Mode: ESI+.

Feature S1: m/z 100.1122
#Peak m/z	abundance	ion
41.039	19	C3H5+ (loss of C3H9N)
44.020	4
44.050	100	C2H6N+ (loss of C4H8)
55.054	48	C4H7+ (loss of C2H7N)
58.029	38
67.934	8
71.929	10
71.952	7
72.081	52	C4H10N+ (loss of C2H4)
72.936	14
98.060	4
100.110	35
Call: Likely formula C6H13N ([M+H]+, ion C6H14N+). (p = 0.97).
Ranked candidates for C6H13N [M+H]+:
  CC1CCCCN1: 0.13
  Cyclohexylamine, NC1CCCCC1: 0.06
  2,5-dimethylpyrrolidine, CC1CCC(C)N1: 0.03
  not listed: 0.78

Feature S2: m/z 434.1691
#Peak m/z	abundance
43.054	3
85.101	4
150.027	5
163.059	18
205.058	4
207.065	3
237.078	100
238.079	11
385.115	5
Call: Unassigned.

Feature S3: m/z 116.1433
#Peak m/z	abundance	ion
41.038	7	C3H5+ (loss of C4H13N)
43.055	100	C3H7+ (loss of C4H11N)
44.049	11	C2H6N+ (loss of C5H12)
46.065	96	C2H8N+ (loss of C5H10)
55.934	90
57.934	28
59.930	28
60.045	10
70.065	16
71.928	13
72.081	12	C4H10N+ (loss of C3H8)
72.936	28
74.936	9
97.955	8
Call: Likely formula C7H17N ([M+H]+, ion C7H18N+). Likely class: Organonitrogen compounds. (p = 0.90).
Ranked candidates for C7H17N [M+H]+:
  N,N-dimethylpentan-1-amine, CCCCCN(C)C: 0.10
  not listed: 0.90

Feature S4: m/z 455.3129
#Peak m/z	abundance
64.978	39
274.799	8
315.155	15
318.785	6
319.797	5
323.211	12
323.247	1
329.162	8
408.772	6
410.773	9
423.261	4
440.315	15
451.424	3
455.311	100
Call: Unknown.

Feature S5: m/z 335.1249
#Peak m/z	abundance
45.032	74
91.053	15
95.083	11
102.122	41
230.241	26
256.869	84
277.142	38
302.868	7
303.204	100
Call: No confident match or formula.

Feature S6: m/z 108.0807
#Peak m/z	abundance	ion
41.038	7	C3H5+ (loss of C4H5N)
42.034	4	C2H4N+ (loss of C5H6)
65.040	11
66.047	4
67.054	26	C5H7+ (loss of C2H3N)
78.041	2
80.050	2	C5H6N+ (loss of C2H4)
81.056	1
91.053	1
92.050	11	C6H6N+ (loss of CH4)
93.057	13	C6H7N+•
108.081	100	C7H10N+ precursor
Call: Level 2: 2,6-Dimethylpyridine | C7H9N | [M+H]+ | Cc1cccc(C)n1. Belongs to Pyridines and derivatives. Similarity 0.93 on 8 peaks.

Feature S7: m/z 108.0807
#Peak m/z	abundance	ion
65.038	16	C5H5+ (loss of C2H5N)
67.054	29	C5H7+ (loss of C2H3N)
77.041	1
79.053	3	C6H7+ (loss of CH3N)
80.051	5
81.058	4
92.050	7	C6H6N+ (loss of CH4)
93.056	8
93.891	1
106.067	1
108.081	100	C7H10N+ precursor
Call: Level 2: 2,6-Dimethylpyridine | C7H9N | [M+H]+ | c1ccc(C)nc1C Ambiguous: 3,5-Dimethylpyridine (Cc1cncc(C)c1) fits too. Compound class: Pyridines and derivatives. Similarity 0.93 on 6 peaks.

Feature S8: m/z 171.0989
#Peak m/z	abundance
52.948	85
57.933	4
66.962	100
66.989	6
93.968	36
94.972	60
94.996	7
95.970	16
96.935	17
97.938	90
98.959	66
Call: Not annotated.

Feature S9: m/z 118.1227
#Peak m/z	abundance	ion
44.050	100	C2H6N+ (loss of C4H10O)
45.034	49	C2H5O+ (loss of C4H11N)
46.065	10	C2H8N+ (loss of C4H8O)
58.065	7	C3H8N+ (loss of C3H8O)
59.073	9
70.065	3	C4H8N+ (loss of C2H8O)
72.081	72	C4H10N+ (loss of C2H6O)
74.096	27	C4H12N+ (loss of C2H4O)
100.112	65	C6H14N+ (loss of H2O)
118.122	28	C6H16NO+ precursor
Call: Level 2: N,N-Diethylethanolamine | C6H15NO | [M+H]+ | CCN(CC)CCO. Class: Organic nitrogen compounds / Organonitrogen compounds. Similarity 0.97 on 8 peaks.

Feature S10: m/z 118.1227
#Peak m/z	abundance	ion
42.034	3
44.050	100	C2H6N+ (loss of C4H10O)
45.034	52	C2H5O+ (loss of C4H11N)
46.066	13	C2H8N+ (loss of C4H8O)
58.065	35	C3H8N+ (loss of C3H8O)
59.073	13
72.081	88	C4H10N+ (loss of C2H6O)
74.097	36	C4H12N+ (loss of C2H4O)
85.089	2
90.090	2
100.112	58	C6H14N+ (loss of H2O)
118.122	34	C6H16NO+ precursor
Call: [M+H]+ of N,N-Diethylethanolamine (C6H15NO); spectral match. CCN(CC)CCO. (Organonitrogen compounds). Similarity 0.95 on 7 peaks.

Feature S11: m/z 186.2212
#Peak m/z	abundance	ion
41.038	17	C3H5+
57.070	37	C4H9+
74.097	15	C4H12N+
86.095	2
128.141	6
130.158	53	C8H20N+ (loss of C4H8)
186.221	100	C12H28N+ precursor
Call: Ion formula C12H28N+; adduct and structure open. Likely class: Organonitrogen compounds. (p = 1.00).

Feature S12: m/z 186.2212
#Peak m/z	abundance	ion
41.039	23
55.053	1
57.069	37	C4H9+ (piece *CCCC)
74.096	20	C4H12N+
86.097	3	C5H12N+
99.962	2
128.141	4
130.158	61	C8H20N+ (piece *N(CCCC)CCCC)
186.220	100	C12H28N+ precursor
Call: C12H27N, seen as [M+H]+. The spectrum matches Tributylamine, CCCCN(CCCC)CCCC (MSI level 2). Isomers are not excluded. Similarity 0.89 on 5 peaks.

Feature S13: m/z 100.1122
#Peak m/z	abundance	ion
41.039	15	C3H5+ (loss of C3H9N)
43.055	2
44.050	100	C2H6N+ (loss of C4H8)
55.054	35	C4H7+ (loss of C2H7N)
55.935	3
57.058	3
58.029	57
67.934	4
69.032	3
71.929	14
72.081	65	C4H10N+ (loss of C2H4)
72.936	6
83.082	3
100.112	33	C6H14N+ precursor
Call: Likely formula C6H13N ([M+H]+, ion C6H14N+). (p = 0.97).
Ranked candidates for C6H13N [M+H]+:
  CC1CCCCN1: 0.13
  Cyclohexylamine, NC1CCCCC1: 0.06
  2,5-dimethylpyrrolidine, CC1CCC(C)N1: 0.03
  not listed: 0.78

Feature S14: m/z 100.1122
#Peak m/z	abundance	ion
41.038	14	C3H5+ (loss of C3H9N)
42.033	5	C2H4N+ (loss of C4H10)
43.054	9	C3H7+ (loss of C3H7N)
44.050	100	C2H6N+ (loss of C4H8)
55.054	28	C4H7+ (loss of C2H7N)
58.029	40
69.034	20
70.066	7	C4H8N+ (loss of C2H6)
71.929	6
72.080	41	C4H10N+ (loss of C2H4)
72.936	4
83.085	6	C6H11+ (loss of NH3)
98.061	8
100.111	23	C6H14N+ precursor
Call: Likely formula C6H13N ([M+H]+, ion C6H14N+). (p = 0.97).
Ranked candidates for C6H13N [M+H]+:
  CC1CCCCN1: 0.13
  Cyclohexylamine, NC1CCCCC1: 0.06
  2,5-dimethylpyrrolidine, CC1CCC(C)N1: 0.03
  not listed: 0.78

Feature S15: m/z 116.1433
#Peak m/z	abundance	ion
41.038	9	C3H5+ (loss of C4H13N)
43.055	100	C3H7+ (loss of C4H11N)
44.052	15
45.034	4
46.066	38	C2H8N+ (loss of C5H10)
51.940	11
55.935	63
57.034	7
59.930	7
71.085	10	C5H11+ (loss of C2H7N)
71.929	17
72.083	13
74.925	5
74.937	7
Call: Likely formula C7H17N ([M+H]+, ion C7H18N+). Likely class: Organonitrogen compounds. (p = 0.92).
Ranked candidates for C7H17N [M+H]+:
  N,N-dimethylpentan-1-amine, CCCCCN(C)C: 0.10
  not listed: 0.90

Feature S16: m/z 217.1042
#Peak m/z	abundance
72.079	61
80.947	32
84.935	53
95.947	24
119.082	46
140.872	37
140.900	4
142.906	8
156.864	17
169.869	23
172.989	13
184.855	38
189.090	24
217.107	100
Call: Unassigned.

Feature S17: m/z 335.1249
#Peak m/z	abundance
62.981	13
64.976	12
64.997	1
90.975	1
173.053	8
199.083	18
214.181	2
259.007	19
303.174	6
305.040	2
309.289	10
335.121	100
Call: Unassigned.

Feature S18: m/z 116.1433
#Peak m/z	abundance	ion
41.037	9
43.054	100	C3H7+ (loss of C4H11N)
46.064	16	C2H8N+ (loss of C5H10)
51.940	29
55.053	7
55.934	45
58.062	5
59.929	9
70.063	5
71.085	18	C5H11+ (loss of C2H7N)
72.082	17
74.096	7	C4H12N+ (loss of C3H6)
74.936	10
116.144	7	C7H18N+ precursor
Call: Likely formula C7H17N ([M+H]+, ion C7H18N+). Likely class: Organonitrogen compounds. (p = 0.90).
Ranked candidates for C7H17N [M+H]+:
  N,N-dimethylpentan-1-amine, CCCCCN(C)C: 0.10
  not listed: 0.90

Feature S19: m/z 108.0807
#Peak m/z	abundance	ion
41.039	9	C3H5+ (loss of C4H5N)
42.034	6	C2H4N+ (loss of C5H6)
65.039	18	C5H5+ (loss of C2H5N)
67.054	30	C5H7+ (loss of C2H3N)
77.038	1
78.039	1
79.053	3
80.049	1	C5H6N+ (loss of C2H4)
81.056	3
87.946	1
92.048	12	C6H6N+ (loss of CH4)
93.057	5	C6H7N+•
108.080	100	C7H10N+ precursor
Call: Level 2: 2,6-Dimethylpyridine | C7H9N | [M+H]+ | c1(C)cccc(C)n1. Belongs to Organoheterocyclic compounds > Pyridines and derivatives. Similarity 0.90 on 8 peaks.

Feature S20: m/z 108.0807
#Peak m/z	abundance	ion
41.038	21	C3H5+ (loss of C4H5N)
42.034	4	C2H4N+ (loss of C5H6)
65.038	6	C5H5+ (loss of C2H5N)
67.054	26	C5H7+ (loss of C2H3N)
77.036	1
78.035	1
80.049	12	C5H6N+ (loss of C2H4)
81.051	1
81.068	2
91.040	3
92.049	17	C6H6N+ (loss of CH4)
93.055	2
106.065	2
108.080	100	C7H10N+ precursor
Call: Neutral formula C7H9N ([M+H]+); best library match 2,6-Dimethylpyridine, SMILES Cc1cccc(C)n1. Compound class: Organoheterocyclic compounds > Pyridines and derivatives. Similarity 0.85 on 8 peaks.

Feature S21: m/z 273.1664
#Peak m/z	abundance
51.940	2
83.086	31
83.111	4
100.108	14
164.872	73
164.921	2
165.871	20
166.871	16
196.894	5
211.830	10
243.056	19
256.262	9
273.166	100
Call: Unassigned.

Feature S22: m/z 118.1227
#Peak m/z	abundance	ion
42.034	2
44.050	100	C2H6N+ (loss of C4H10O)
45.034	55	C2H5O+ (loss of C4H11N)
46.065	8	C2H8N+ (loss of C4H8O)
58.065	22	C3H8N+ (loss of C3H8O)
59.073	15
67.934	2
72.081	71	C4H10N+ (loss of C2H6O)
74.096	27	C4H12N+ (loss of C2H4O)
90.091	3
100.111	55	C6H14N+ (loss of H2O)
118.122	38	C6H16NO+ precursor
Call: [M+H]+ of N,N-Diethylethanolamine (C6H15NO); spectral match. CCN(CC)CCO. Belongs to Organonitrogen compounds. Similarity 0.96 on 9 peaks.

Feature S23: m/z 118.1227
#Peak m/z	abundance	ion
44.050	100	C2H6N+ (loss of C4H10O)
45.034	48	C2H5O+ (loss of C4H11N)
46.065	11	C2H8N+ (loss of C4H8O)
58.065	26	C3H8N+ (loss of C3H8O)
59.073	11
70.065	6	C4H8N+ (loss of C2H8O)
72.081	99	C4H10N+ (loss of C2H6O)
74.096	26	C4H12N+ (loss of C2H4O)
76.932	2
85.089	2
100.112	71	C6H14N+ (loss of H2O)
118.122	38	C6H16NO+ precursor
Call: [M+H]+, C6H15NO, C(O)CN(CC)CC, N,N-Diethylethanolamine [level 2]. Compound class: Organonitrogen compounds. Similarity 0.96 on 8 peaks.

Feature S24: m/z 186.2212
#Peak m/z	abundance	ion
41.039	10
57.070	40	C4H9+ (piece *CCCC)
74.096	24	C4H12N+
86.096	3	C5H12N+
110.904	2
128.143	2	C8H18N+ (piece *N(CCCC)CCCC)
130.159	53	C8H20N+ (piece *N(CCCC)CCCC)
186.221	100	C12H28N+ precursor
Call: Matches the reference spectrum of Tributylamine. Formula C12H27N, ion [M+H]+, structure CCCCN(CCCC)CCCC. A positional isomer or stereoisomer could give the same spectrum. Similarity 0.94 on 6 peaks.

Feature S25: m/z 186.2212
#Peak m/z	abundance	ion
41.039	15
44.050	1
57.070	54	C4H9+ (piece *CCCC)
74.096	42	C4H12N+
86.097	2	C5H12N+
110.972	2
130.133	2
130.159	64	C8H20N+ (piece *N(CCCC)CCCC)
186.222	100	C12H28N+ precursor
Call: Tributylamine, C12H27N, [M+H]+, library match (level 2). SMILES CCCCN(CCCC)CCCC. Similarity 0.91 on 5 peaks.

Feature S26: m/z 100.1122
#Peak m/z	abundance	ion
41.038	7	C3H5+ (loss of C3H9N)
43.054	4
44.050	100	C2H6N+ (loss of C4H8)
55.054	28	C4H7+ (loss of C2H7N)
55.933	3
58.029	35
69.033	6
70.065	4
71.049	6
71.928	10
72.081	40	C4H10N+ (loss of C2H4)
72.936	4
83.084	3
100.111	24	C6H14N+ precursor
Call: Likely formula C6H13N ([M+H]+, ion C6H14N+). (p = 0.97).
Ranked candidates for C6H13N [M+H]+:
  CC1CCCCN1: 0.13
  Cyclohexylamine, NC1CCCCC1: 0.06
  2,5-dimethylpyrrolidine, CC1CCC(C)N1: 0.03
  not listed: 0.78

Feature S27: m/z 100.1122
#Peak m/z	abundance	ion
41.039	6	C3H5+ (loss of C3H9N)
42.033	8	C2H4N+ (loss of C4H10)
44.050	100	C2H6N+ (loss of C4H8)
55.054	18	C4H7+ (loss of C2H7N)
55.934	8
58.029	49
67.041	5
70.064	8	C4H8N+ (loss of C2H6)
71.929	9
72.081	28	C4H10N+ (loss of C2H4)
72.936	5
82.064	5
83.085	6	C6H11+ (loss of NH3)
100.112	38	C6H14N+ precursor
Call: Likely formula C6H13N ([M+H]+, ion C6H14N+). (p = 0.97).
Ranked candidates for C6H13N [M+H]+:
  CC1CCCCN1: 0.13
  Cyclohexylamine, NC1CCCCC1: 0.06
  2,5-dimethylpyrrolidine, CC1CCC(C)N1: 0.03
  not listed: 0.78

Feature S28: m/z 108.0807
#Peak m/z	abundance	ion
41.038	10	C3H5+ (loss of C4H5N)
65.038	14	C5H5+ (loss of C2H5N)
67.054	16	C5H7+ (loss of C2H3N)
80.049	5	C5H6N+ (loss of C2H4)
81.056	5
81.066	3
91.053	1
92.052	9
93.058	5	C6H7N+•
106.066	5
108.080	100	C7H10N+ precursor
Call: [M+H]+ of 2,6-Dimethylpyridine (C7H9N); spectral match. Cc1cccc(C)n1. Compound class: Organoheterocyclic compounds / Pyridines and derivatives. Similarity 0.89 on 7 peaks.

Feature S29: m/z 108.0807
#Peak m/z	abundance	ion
41.039	6	C3H5+ (loss of C4H5N)
65.039	6	C5H5+ (loss of C2H5N)
66.921	1
67.055	12	C5H7+ (loss of C2H3N)
68.048	2
80.050	10	C5H6N+ (loss of C2H4)
81.056	1
92.048	5
93.055	5
106.066	3
108.080	100	C7H10N+ precursor
Call: [M+H]+, C7H9N, Cc1cccc(C)n1, 2,6-Dimethylpyridine [level 2]. Belongs to Pyridines and derivatives. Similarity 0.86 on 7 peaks.

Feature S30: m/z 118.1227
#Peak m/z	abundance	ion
44.050	100	C2H6N+ (loss of C4H10O)
45.034	50	C2H5O+ (loss of C4H11N)
46.065	6	C2H8N+ (loss of C4H8O)
58.065	41	C3H8N+ (loss of C3H8O)
59.073	36
59.930	3
71.929	4
72.081	71	C4H10N+ (loss of C2H6O)
72.932	3
73.938	3
74.096	30	C4H12N+ (loss of C2H4O)
76.932	5
100.112	51	C6H14N+ (loss of H2O)
118.122	21	C6H16NO+ precursor
Call: Level 2: N,N-Diethylethanolamine | C6H15NO | [M+H]+ | CCN(CC)CCO. (Organic nitrogen compounds / Organonitrogen compounds). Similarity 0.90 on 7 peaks.

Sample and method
Source: Homo sapiens
MS platform: 6545 Q-TOF LC/MS
Title: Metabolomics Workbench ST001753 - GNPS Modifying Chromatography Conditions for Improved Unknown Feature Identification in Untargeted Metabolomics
Tags: GNPS
